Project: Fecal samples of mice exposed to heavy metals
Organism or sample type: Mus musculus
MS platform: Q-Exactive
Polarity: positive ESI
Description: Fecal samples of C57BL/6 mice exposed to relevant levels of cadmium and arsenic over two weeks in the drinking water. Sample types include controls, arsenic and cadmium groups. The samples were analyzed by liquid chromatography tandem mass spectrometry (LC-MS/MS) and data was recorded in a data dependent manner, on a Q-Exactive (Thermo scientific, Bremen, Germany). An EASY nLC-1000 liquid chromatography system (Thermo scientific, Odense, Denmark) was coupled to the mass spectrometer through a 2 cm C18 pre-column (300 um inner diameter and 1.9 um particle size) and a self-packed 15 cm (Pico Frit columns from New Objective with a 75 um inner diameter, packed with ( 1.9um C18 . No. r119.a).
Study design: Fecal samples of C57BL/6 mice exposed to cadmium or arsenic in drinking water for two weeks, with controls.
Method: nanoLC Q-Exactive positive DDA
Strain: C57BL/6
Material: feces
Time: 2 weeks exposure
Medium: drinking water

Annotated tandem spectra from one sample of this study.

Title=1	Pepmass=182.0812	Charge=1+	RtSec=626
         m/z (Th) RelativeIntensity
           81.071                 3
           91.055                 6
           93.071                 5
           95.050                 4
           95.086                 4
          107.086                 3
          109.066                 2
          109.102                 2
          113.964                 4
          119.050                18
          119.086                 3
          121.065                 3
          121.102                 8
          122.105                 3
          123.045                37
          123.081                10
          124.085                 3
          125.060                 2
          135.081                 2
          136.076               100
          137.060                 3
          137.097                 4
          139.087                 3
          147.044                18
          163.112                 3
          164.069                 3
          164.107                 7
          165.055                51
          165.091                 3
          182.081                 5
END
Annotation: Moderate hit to Tyrosine, NC(Cc1ccc(O)cc1)C(=O)O; C9H11NO3 as [M+H]+. The formula is firmer than the structure.
Annotated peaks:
- m/z 182.081 precursor
- m/z 165.055 C9H9O3+ (NH3 lost)
- m/z 147.044 C9H7O2+ (H2O + NH3 lost)
- m/z 137.060 C8H9O2+ (CH3NO lost)
- m/z 136.076 C8H10NO+ (CH2O2 lost)
- m/z 123.045 C7H7O2+ (C2H5NO lost)
- m/z 121.065 C8H9O+ (CH3NO2 lost)
- m/z 119.050 C8H7O+ (CH5NO2 lost)
- m/z 95.050 C6H7O+ (C3H5NO2 lost)
- m/z 91.055 C7H7+ (C2H5NO3 lost)

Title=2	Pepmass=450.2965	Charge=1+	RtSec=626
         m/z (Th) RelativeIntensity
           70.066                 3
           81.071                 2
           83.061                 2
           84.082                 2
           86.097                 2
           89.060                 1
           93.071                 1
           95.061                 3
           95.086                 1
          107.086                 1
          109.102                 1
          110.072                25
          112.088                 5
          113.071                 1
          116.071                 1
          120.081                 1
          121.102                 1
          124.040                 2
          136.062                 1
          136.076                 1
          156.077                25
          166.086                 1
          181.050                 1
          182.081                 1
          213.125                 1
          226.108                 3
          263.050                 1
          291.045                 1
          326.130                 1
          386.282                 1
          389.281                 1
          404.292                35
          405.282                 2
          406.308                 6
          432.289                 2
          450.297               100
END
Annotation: Composition C24H40N3O5+; not identified further. This ion alone may not settle the call. Confidence 0.90.
Annotated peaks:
- m/z 450.297 precursor
- m/z 432.289 C24H38N3O4+ (H2O lost)
- m/z 406.308 C23H40N3O3+ (CO2 lost)
- m/z 404.292 C23H38N3O3+ (CH2O2 lost)
- m/z 226.108 C11H16NO4+
- m/z 156.077 C6H10N3O2+
- m/z 136.076 C8H10NO+
- m/z 124.040 C6H6NO2+
- m/z 112.088 C5H10N3+
- m/z 110.072 C5H8N3+
- m/z 95.086 C7H11+
- m/z 95.061 C5H7N2+
- m/z 86.097 C5H12N+
- m/z 84.082 C5H10N+
- m/z 83.061 C4H7N2+
- m/z 81.071 C6H9+
- m/z 70.066 C4H8N+

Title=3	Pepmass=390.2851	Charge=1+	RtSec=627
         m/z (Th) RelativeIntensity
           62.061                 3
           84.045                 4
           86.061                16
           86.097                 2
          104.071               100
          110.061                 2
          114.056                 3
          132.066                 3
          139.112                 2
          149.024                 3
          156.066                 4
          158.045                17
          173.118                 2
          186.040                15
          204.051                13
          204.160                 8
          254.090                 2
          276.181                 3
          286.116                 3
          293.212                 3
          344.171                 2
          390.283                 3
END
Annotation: Ion C20H40NO6+; neutral C20H39NO6, RDBE 2; structure open.
Annotated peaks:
- m/z 390.283 precursor
- m/z 204.160 C10H22NO3+
- m/z 158.045 C6H8NO4+
- m/z 156.066 C7H10NO3+
- m/z 104.071 C4H10NO2+
- m/z 86.061 C4H8NO+

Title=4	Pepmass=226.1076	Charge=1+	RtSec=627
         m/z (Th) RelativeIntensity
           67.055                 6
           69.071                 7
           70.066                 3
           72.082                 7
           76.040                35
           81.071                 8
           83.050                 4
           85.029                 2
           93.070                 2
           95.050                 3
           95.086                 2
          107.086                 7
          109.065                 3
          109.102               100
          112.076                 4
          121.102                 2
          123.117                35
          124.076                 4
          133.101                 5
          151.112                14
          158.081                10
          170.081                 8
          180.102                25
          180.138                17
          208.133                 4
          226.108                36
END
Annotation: Tentative composition C11H16NO4+. Confidence 0.90.
Annotated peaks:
- m/z 226.108 precursor
- m/z 180.102 C10H14NO2+ (CH2O2 lost)
- m/z 170.081 C8H12NO3+ (C3H4O lost)
- m/z 158.081 C7H12NO3+ (C4H4O lost)
- m/z 151.112 C10H15O+ (CHNO3 lost)
- m/z 133.101 C10H13+ (CH3NO4 lost)
- m/z 123.117 C9H15+
- m/z 112.076 C6H10NO+
- m/z 109.102 C8H13+
- m/z 107.086 C8H11+
- m/z 83.050 C5H7O+
- m/z 81.071 C6H9+
- m/z 76.040 C2H6NO2+
- m/z 72.082 C4H10N+
- m/z 69.071 C5H9+
- m/z 67.055 C5H7+

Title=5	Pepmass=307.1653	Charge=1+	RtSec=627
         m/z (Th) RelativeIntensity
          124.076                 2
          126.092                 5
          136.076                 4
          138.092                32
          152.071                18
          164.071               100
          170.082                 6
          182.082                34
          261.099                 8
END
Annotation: Composition C16H23N2O4+; not identified further. Confidence 0.99.
Annotated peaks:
- m/z 182.082 C9H12NO3+
- m/z 170.082 C8H12NO3+
- m/z 164.071 C9H10NO2+
- m/z 152.071 C8H10NO2+
- m/z 138.092 C8H12NO+
- m/z 136.076 C8H10NO+
- m/z 126.092 C7H12NO+

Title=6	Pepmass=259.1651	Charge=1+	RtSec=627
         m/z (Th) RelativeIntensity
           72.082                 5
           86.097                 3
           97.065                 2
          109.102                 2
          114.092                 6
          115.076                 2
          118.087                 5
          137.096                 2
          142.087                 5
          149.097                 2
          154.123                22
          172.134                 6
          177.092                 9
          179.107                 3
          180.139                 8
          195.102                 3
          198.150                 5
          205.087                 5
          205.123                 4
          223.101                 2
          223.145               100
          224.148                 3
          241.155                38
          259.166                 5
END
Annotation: Likely formula C12H22N2O4 ([M+H]+, ion C12H23N2O4+). Confidence 0.88.
Annotated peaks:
- m/z 259.166 precursor
- m/z 241.155 C12H21N2O3+ (H2O lost)
- m/z 223.145 C12H19N2O2+ (2 H2O lost)
- m/z 198.150 C11H20NO2+ (CH3NO2 lost)
- m/z 180.139 C11H18NO+ (CH5NO3 lost)
- m/z 177.092 C11H13O2+ (CH10N2O2 lost)
- m/z 172.134 C9H18NO2+ (C3H5NO2 lost)
- m/z 154.123 C9H16NO+
- m/z 142.087 C7H12NO2+
- m/z 118.087 C5H12NO2+
- m/z 114.092 C6H12NO+
- m/z 72.082 C4H10N+

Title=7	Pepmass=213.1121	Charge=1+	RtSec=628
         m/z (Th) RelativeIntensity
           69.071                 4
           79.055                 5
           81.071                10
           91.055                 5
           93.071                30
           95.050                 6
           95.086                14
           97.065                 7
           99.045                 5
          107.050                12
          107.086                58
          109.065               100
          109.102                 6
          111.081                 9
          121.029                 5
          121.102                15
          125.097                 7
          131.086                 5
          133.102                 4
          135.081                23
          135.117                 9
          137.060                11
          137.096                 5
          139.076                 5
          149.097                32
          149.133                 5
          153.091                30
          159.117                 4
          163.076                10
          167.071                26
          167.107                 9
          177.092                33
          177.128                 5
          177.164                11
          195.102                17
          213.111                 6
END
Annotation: Composition C11H17O4+; not identified further. Confidence 1.00.
Annotated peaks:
- m/z 213.111 precursor
- m/z 195.102 C11H15O3+ (H2O lost)
- m/z 177.092 C11H13O2+ (2 H2O lost)
- m/z 167.107 C10H15O2+ (CH2O2 lost)
- m/z 167.071 C9H11O3+ (C2H6O lost)
- m/z 163.076 C10H11O2+ (CH6O2 lost)
- m/z 153.091 C9H13O2+ (C2H4O2 lost)
- m/z 149.097 C10H13O+ (CH2O2 + H2O lost)
- m/z 139.076 C8H11O2+ (C3H6O2 lost)
- m/z 137.096 C9H13O+ (C2H4O3 lost)
- m/z 137.060 C8H9O2+ (C3H8O2 lost)
- m/z 135.117 C10H15+ (CH2O4 lost)
- m/z 135.081 C9H11O+ (C2H6O3 lost)
- m/z 133.102 C10H13+ (CH4O4 lost)
- m/z 131.086 C10H11+ (CH6O4 lost)
- m/z 125.097 C8H13O+ (C3H4O3 lost)
- m/z 121.102 C9H13+ (C2H4O4 lost)
- m/z 111.081 C7H11O+
- m/z 109.102 C8H13+
- m/z 109.065 C7H9O+
- m/z 107.086 C8H11+
- m/z 107.050 C7H7O+
- m/z 99.045 C5H7O2+
- m/z 97.065 C6H9O+
- m/z 95.086 C7H11+
- m/z 95.050 C6H7O+
- m/z 93.071 C7H9+
- m/z 91.055 C7H7+
- m/z 81.071 C6H9+
- m/z 79.055 C6H7+
- m/z 69.071 C5H9+

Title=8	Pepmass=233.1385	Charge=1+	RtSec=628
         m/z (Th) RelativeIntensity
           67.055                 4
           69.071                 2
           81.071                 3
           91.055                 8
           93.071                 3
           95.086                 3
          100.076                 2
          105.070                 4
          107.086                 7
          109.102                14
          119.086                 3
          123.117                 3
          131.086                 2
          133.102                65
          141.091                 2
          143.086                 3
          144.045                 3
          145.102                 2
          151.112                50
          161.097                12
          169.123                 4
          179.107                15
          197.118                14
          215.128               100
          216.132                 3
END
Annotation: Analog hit: Hydroxysebacic acid | O=C(O)CCCCCCC(O)CC(=O)O | [M+H]+ | delta +14.0157 | +CH2. Likely C11H20O5, observed as [M+H]+. Most simply one more CH2 (methylated form or homolog), position undetermined. The scaffold is a hypothesis.
Annotated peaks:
- m/z 215.128 C11H19O4+ (H2O lost)
- m/z 197.118 C11H17O3+ (2 H2O lost)
- m/z 179.107 C11H15O2+ (3 H2O lost)
- m/z 169.123 C10H17O2+ (CH2O2 + H2O lost)
- m/z 161.097 C11H13O+ (H8O4 lost)
- m/z 151.112 C10H15O+ (CH6O4 lost)
- m/z 133.102 C10H13+
- m/z 123.117 C9H15+
- m/z 119.086 C9H11+
- m/z 109.102 C8H13+
- m/z 107.086 C8H11+
- m/z 105.070 C8H9+
- m/z 95.086 C7H11+
- m/z 93.071 C7H9+
- m/z 91.055 C7H7+
- m/z 81.071 C6H9+
- m/z 67.055 C5H7+

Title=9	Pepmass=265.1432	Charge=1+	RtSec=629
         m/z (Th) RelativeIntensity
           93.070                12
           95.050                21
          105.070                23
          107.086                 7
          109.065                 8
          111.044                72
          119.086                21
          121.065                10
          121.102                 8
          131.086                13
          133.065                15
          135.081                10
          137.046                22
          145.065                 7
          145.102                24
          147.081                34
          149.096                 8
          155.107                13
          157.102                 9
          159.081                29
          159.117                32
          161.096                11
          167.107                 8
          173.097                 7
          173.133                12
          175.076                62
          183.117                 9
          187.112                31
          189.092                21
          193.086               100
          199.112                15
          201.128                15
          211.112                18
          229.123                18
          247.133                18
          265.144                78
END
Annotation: Composition C15H21O4+; not identified further. Confidence 1.00.
Annotated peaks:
- m/z 265.144 precursor
- m/z 247.133 C15H19O3+ (H2O lost)
- m/z 229.123 C15H17O2+ (2 H2O lost)
- m/z 211.112 C15H15O+ (3 H2O lost)
- m/z 201.128 C14H17O+ (CH2O2 + H2O lost)
- m/z 199.112 C14H15O+ (CH6O3 lost)
- m/z 193.086 C11H13O3+ (C4H8O lost)
- m/z 189.092 C12H13O2+ (C3H8O2 lost)
- m/z 187.112 C13H15O+ (C2H6O3 lost)
- m/z 183.117 C14H15+ (CH6O4 lost)
- m/z 175.076 C11H11O2+ (C4H10O2 lost)
- m/z 173.133 C13H17+ (C2H4O4 lost)
- m/z 173.097 C12H13O+ (C3H8O3 lost)
- m/z 167.107 C10H15O2+ (C5H6O2 lost)
- m/z 161.096 C11H13O+
- m/z 159.117 C12H15+
- m/z 159.081 C11H11O+
- m/z 157.102 C12H13+
- m/z 155.107 C9H15O2+
- m/z 149.096 C10H13O+
- m/z 147.081 C10H11O+
- m/z 145.102 C11H13+
- m/z 145.065 C10H9O+
- m/z 135.081 C9H11O+
- m/z 133.065 C9H9O+
- m/z 131.086 C10H11+
- m/z 121.102 C9H13+
- m/z 121.065 C8H9O+
- m/z 119.086 C9H11+
- m/z 111.044 C6H7O2+
- m/z 109.065 C7H9O+
- m/z 107.086 C8H11+
- m/z 105.070 C8H9+
- m/z 95.050 C6H7O+
- m/z 93.070 C7H9+

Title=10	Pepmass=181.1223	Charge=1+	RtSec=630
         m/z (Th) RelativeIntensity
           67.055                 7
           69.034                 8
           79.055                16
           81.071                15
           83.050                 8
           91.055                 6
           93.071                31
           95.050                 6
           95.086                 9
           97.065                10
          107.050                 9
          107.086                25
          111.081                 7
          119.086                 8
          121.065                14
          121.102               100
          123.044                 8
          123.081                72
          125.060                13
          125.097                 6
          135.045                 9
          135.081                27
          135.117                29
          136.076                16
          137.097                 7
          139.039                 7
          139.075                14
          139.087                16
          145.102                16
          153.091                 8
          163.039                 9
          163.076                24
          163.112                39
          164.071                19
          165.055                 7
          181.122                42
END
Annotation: Composition C11H17O2+; not identified further. Confidence 1.00.
Annotated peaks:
- m/z 181.122 precursor
- m/z 163.112 C11H15O+ (H2O lost)
- m/z 153.091 C9H13O2+ (C2H4 lost)
- m/z 145.102 C11H13+ (2 H2O lost)
- m/z 139.075 C8H11O2+ (C3H6 lost)
- m/z 137.097 C9H13O+ (C2H4O lost)
- m/z 135.117 C10H15+ (CH2O2 lost)
- m/z 135.081 C9H11O+ (C2H6O lost)
- m/z 125.097 C8H13O+ (C3H4O lost)
- m/z 125.060 C7H9O2+ (C4H8 lost)
- m/z 123.081 C8H11O+ (C3H6O lost)
- m/z 123.044 C7H7O2+ (C4H10 lost)
- m/z 121.102 C9H13+ (C2H4O2 lost)
- m/z 121.065 C8H9O+ (C3H8O lost)
- m/z 119.086 C9H11+ (C2H6O2 lost)
- m/z 111.081 C7H11O+ (C4H6O lost)
- m/z 107.086 C8H11+ (C3H6O2 lost)
- m/z 107.050 C7H7O+ (C4H10O lost)
- m/z 97.065 C6H9O+ (C5H8O lost)
- m/z 95.086 C7H11+ (C4H6O2 lost)
- m/z 95.050 C6H7O+ (C5H10O lost)
- m/z 93.071 C7H9+ (C4H8O2 lost)
- m/z 91.055 C7H7+ (C4H10O2 lost)
- m/z 83.050 C5H7O+ (C6H10O lost)
- m/z 81.071 C6H9+
- m/z 79.055 C6H7+
- m/z 69.034 C4H5O+
- m/z 67.055 C5H7+

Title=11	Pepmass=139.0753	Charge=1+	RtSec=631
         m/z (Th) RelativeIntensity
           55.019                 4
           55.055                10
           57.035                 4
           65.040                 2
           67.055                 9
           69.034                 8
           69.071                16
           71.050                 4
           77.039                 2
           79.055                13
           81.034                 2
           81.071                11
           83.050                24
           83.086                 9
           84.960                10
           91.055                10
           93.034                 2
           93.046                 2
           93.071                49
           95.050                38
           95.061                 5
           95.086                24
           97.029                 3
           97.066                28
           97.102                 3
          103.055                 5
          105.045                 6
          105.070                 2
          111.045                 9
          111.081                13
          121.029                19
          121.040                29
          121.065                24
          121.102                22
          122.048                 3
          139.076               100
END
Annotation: Likely formula C8H10O2 ([M+H]+, ion C8H11O2+). Confidence 0.96.
Annotated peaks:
- m/z 139.076 precursor
- m/z 121.065 C8H9O+ (H2O lost)
- m/z 111.081 C7H11O+ (CO lost)
- m/z 111.045 C6H7O2+ (C2H4 lost)
- m/z 103.055 C8H7+ (2 H2O lost)
- m/z 97.066 C6H9O+ (C2H2O lost)
- m/z 97.029 C5H5O2+ (C3H6 lost)
- m/z 95.086 C7H11+ (CO2 lost)
- m/z 95.050 C6H7O+ (C2H4O lost)
- m/z 93.071 C7H9+ (CH2O2 lost)
- m/z 93.034 C6H5O+ (C2H6O lost)
- m/z 91.055 C7H7+ (CH4O2 lost)
- m/z 83.086 C6H11+ (C2O2 lost)
- m/z 83.050 C5H7O+ (C3H4O lost)
- m/z 81.071 C6H9+ (C2H2O2 lost)
- m/z 81.034 C5H5O+ (C3H6O lost)
- m/z 79.055 C6H7+ (C2H4O2 lost)
- m/z 77.039 C6H5+ (C2H6O2 lost)
- m/z 71.050 C4H7O+ (C4H4O lost)
- m/z 69.071 C5H9+ (C3H2O2 lost)
- m/z 69.034 C4H5O+ (C4H6O lost)
- m/z 67.055 C5H7+ (C3H4O2 lost)
- m/z 65.040 C5H5+ (C3H6O2 lost)
- m/z 57.035 C3H5O+ (C5H6O lost)
- m/z 55.055 C4H7+ (C4H4O2 lost)
- m/z 55.019 C3H3O+ (C5H8O lost)

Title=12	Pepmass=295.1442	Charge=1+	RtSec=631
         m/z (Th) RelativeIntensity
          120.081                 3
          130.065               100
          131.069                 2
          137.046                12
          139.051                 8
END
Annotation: Composition C18H19N2O2+; not identified further. Confidence 0.99.
Annotated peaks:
- m/z 139.051 C6H7N2O2+
- m/z 130.065 C9H8N+

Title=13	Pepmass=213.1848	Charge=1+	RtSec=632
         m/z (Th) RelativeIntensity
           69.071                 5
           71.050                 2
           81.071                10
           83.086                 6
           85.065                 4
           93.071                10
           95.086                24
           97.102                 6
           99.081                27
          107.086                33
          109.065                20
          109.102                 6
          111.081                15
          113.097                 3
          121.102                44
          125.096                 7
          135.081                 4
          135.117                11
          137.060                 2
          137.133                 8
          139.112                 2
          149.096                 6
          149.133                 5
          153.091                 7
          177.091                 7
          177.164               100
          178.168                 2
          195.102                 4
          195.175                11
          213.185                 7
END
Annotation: Likely formula C13H24O2 ([M+H]+, ion C13H25O2+). Confidence 0.86.
Annotated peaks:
- m/z 213.185 precursor
- m/z 195.175 C13H23O+ (H2O lost)
- m/z 177.164 C13H21+ (2 H2O lost)
- m/z 149.133 C11H17+ (C2H8O2 lost)
- m/z 137.133 C10H17+ (C3H8O2 lost)
- m/z 135.117 C10H15+ (C3H10O2 lost)
- m/z 125.096 C8H13O+ (C5H12O lost)
- m/z 111.081 C7H11O+
- m/z 109.102 C8H13+
- m/z 109.065 C7H9O+
- m/z 107.086 C8H11+
- m/z 99.081 C6H11O+
- m/z 97.102 C7H13+
- m/z 95.086 C7H11+
- m/z 93.071 C7H9+
- m/z 83.086 C6H11+
- m/z 81.071 C6H9+
- m/z 69.071 C5H9+

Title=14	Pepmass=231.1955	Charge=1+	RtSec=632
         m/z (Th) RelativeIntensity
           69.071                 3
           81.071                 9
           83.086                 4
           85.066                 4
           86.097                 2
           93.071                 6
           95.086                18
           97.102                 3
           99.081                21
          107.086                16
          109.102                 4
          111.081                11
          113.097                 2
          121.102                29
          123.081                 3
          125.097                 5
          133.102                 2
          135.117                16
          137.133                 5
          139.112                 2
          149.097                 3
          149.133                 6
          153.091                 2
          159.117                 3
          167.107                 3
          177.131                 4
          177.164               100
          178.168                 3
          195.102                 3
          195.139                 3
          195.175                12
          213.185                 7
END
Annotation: Likely formula C13H26O3 ([M+H]+, ion C13H27O3+). Confidence 0.96.
Annotated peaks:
- m/z 213.185 C13H25O2+ (H2O lost)
- m/z 195.175 C13H23O+ (2 H2O lost)
- m/z 177.164 C13H21+ (3 H2O lost)
- m/z 149.133 C11H17+ (C2H10O3 lost)
- m/z 137.133 C10H17+ (C3H10O3 lost)
- m/z 135.117 C10H15+ (C3H12O3 lost)
- m/z 125.097 C8H13O+
- m/z 121.102 C9H13+
- m/z 111.081 C7H11O+
- m/z 107.086 C8H11+
- m/z 99.081 C6H11O+
- m/z 95.086 C7H11+
- m/z 93.071 C7H9+
- m/z 81.071 C6H9+

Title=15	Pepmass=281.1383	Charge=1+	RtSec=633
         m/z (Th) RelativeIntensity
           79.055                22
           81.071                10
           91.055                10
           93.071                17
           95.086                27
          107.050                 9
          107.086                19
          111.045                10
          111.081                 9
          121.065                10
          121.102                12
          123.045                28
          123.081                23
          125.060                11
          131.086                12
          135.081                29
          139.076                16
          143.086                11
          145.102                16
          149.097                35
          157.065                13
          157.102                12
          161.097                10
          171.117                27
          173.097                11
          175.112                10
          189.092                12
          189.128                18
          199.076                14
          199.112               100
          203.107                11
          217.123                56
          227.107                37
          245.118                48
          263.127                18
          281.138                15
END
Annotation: Likely formula C15H20O5 ([M+H]+, ion C15H21O5+). Confidence 0.95.
Annotated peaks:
- m/z 281.138 precursor
- m/z 245.118 C15H17O3+ (2 H2O lost)
- m/z 227.107 C15H15O2+ (3 H2O lost)
- m/z 217.123 C14H17O2+ (CH2O2 + H2O lost)
- m/z 203.107 C13H15O2+ (C2H6O3 lost)
- m/z 199.112 C14H15O+ (CH6O4 lost)
- m/z 199.076 C13H11O2+ (C2H10O3 lost)
- m/z 189.128 C13H17O+ (C2H4O4 lost)
- m/z 189.092 C12H13O2+ (C3H8O3 lost)
- m/z 175.112 C12H15O+
- m/z 173.097 C12H13O+
- m/z 171.117 C13H15+
- m/z 161.097 C11H13O+
- m/z 157.102 C12H13+
- m/z 149.097 C10H13O+
- m/z 145.102 C11H13+
- m/z 143.086 C11H11+
- m/z 139.076 C8H11O2+
- m/z 135.081 C9H11O+
- m/z 131.086 C10H11+
- m/z 125.060 C7H9O2+
- m/z 123.081 C8H11O+
- m/z 123.045 C7H7O2+
- m/z 121.102 C9H13+
- m/z 121.065 C8H9O+
- m/z 111.081 C7H11O+
- m/z 111.045 C6H7O2+
- m/z 107.086 C8H11+
- m/z 107.050 C7H7O+
- m/z 95.086 C7H11+
- m/z 93.071 C7H9+
- m/z 91.055 C7H7+
- m/z 81.071 C6H9+
- m/z 79.055 C6H7+

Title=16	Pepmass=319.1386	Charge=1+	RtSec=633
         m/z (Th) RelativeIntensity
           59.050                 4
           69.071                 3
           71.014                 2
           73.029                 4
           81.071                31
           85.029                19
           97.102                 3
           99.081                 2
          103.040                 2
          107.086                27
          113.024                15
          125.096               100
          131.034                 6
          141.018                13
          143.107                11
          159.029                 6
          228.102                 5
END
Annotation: Composition C14H23O8+; not identified further. Confidence 0.99.
Annotated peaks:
- m/z 159.029 C6H7O5+
- m/z 143.107 C8H15O2+
- m/z 141.018 C6H5O4+
- m/z 131.034 C5H7O4+
- m/z 125.096 C8H13O+
- m/z 113.024 C5H5O3+
- m/z 107.086 C8H11+
- m/z 85.029 C4H5O2+
- m/z 81.071 C6H9+
- m/z 73.029 C3H5O2+

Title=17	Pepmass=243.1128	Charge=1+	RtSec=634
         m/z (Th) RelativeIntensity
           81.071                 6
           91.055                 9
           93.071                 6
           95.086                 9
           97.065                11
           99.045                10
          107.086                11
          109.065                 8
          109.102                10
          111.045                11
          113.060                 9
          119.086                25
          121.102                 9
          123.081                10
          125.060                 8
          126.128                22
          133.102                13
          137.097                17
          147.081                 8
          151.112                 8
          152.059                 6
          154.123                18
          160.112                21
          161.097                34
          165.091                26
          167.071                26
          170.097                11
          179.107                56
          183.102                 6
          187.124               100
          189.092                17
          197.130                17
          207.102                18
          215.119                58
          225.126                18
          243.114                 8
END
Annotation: Composition C14H15N2O2+; not identified further. This ion alone may not settle the call. Confidence 0.93.
Annotated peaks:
- m/z 243.114 precursor
- m/z 215.119 C13H15N2O+ (CO lost)
- m/z 189.092 C12H13O2+ (C2H2N2 lost)
- m/z 187.124 C12H15N2+ (C2O2 lost)
- m/z 170.097 C12H12N+ (C2H3NO2 lost)
- m/z 165.091 C10H13O2+ (C4H2N2 lost)
- m/z 161.097 C11H13O+ (C3H2N2O lost)
- m/z 160.112 C11H14N+ (C3HNO2 lost)
- m/z 147.081 C10H11O+ (C4H4N2O lost)
- m/z 133.102 C10H13+
- m/z 125.060 C7H9O2+
- m/z 123.081 C8H11O+
- m/z 119.086 C9H11+
- m/z 113.060 C6H9O2+
- m/z 111.045 C6H7O2+
- m/z 109.065 C7H9O+
- m/z 107.086 C8H11+
- m/z 99.045 C5H7O2+
- m/z 97.065 C6H9O+
- m/z 95.086 C7H11+
- m/z 93.071 C7H9+
- m/z 91.055 C7H7+
- m/z 81.071 C6H9+

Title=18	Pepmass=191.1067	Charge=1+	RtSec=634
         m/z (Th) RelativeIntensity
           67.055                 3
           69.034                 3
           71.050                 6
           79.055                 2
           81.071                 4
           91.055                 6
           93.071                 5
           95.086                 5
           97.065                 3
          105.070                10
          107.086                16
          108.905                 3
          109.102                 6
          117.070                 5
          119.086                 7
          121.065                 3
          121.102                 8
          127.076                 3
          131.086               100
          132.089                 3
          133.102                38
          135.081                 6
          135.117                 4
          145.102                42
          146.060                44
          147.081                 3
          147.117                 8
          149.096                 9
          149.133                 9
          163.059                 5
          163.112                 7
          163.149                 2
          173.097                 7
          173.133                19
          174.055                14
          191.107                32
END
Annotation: Composition C12H15O2+; not identified further. Confidence 0.99.
Annotated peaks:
- m/z 191.107 precursor
- m/z 173.097 C12H13O+ (H2O lost)
- m/z 163.112 C11H15O+ (CO lost)
- m/z 149.096 C10H13O+ (C2H2O lost)
- m/z 147.117 C11H15+ (CO2 lost)
- m/z 145.102 C11H13+ (CH2O2 lost)
- m/z 135.081 C9H11O+ (C3H4O lost)
- m/z 133.102 C10H13+ (C2H2O2 lost)
- m/z 131.086 C10H11+ (C2H4O2 lost)
- m/z 121.102 C9H13+ (C3H2O2 lost)
- m/z 119.086 C9H11+ (C3H4O2 lost)
- m/z 117.070 C9H9+ (C3H6O2 lost)
- m/z 109.102 C8H13+ (C4H2O2 lost)
- m/z 107.086 C8H11+ (C4H4O2 lost)
- m/z 105.070 C8H9+ (C4H6O2 lost)
- m/z 95.086 C7H11+ (C5H4O2 lost)
- m/z 93.071 C7H9+ (C5H6O2 lost)
- m/z 91.055 C7H7+
- m/z 81.071 C6H9+
- m/z 71.050 C4H7O+
